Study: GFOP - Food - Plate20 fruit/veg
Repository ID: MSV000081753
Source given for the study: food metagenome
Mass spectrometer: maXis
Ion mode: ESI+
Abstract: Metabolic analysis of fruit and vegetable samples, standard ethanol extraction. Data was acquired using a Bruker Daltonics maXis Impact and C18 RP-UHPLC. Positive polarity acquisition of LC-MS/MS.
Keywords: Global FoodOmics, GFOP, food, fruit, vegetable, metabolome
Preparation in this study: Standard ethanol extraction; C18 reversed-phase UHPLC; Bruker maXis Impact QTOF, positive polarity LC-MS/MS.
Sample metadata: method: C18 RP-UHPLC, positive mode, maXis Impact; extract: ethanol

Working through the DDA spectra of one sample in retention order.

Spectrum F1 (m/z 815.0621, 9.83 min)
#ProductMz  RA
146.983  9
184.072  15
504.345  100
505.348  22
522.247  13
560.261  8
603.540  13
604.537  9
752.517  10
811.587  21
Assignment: No confident match or formula.

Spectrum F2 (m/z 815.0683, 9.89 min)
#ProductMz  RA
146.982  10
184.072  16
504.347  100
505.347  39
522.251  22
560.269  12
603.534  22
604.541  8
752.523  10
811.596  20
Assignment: No confident match or formula.

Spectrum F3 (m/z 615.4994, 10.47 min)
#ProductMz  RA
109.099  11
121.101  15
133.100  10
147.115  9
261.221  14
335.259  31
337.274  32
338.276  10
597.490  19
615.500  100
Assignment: Ion formula C39H67O5+; adduct and structure open. Likely class: Glycerolipids.
Assigned peaks: 109.099 C8H13+; 121.101 C9H13+; 133.100 C10H13+; 147.115 C11H15+; 261.221 C18H29O+; 335.259 C21H35O3+; 337.274 C21H37O3+; 615.500 C39H67O5+ precursor

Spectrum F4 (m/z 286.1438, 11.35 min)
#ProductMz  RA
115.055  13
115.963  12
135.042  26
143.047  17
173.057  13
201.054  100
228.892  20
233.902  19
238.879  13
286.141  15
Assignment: Ion formula C17H20NO3+; adduct and structure open. Likely class: Benzodioxoles.
Assigned peaks: 115.055 C9H7+; 135.042 C8H7O2+; 143.047 C10H7O+; 201.054 C12H9O3+; 286.141 C17H20NO3+ precursor

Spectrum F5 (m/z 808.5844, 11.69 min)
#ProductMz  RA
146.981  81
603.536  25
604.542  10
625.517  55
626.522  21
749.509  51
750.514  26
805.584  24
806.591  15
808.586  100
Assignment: C44H84NO8P, [M+Na]+: PC 36:2 or an isomer (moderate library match).
Assigned peaks: 146.981 C2H5NaO4P+; 603.536 C39H71O4+; 749.509 C41H75NaO8P+; 808.586 C44H84NNaO8P+ precursor
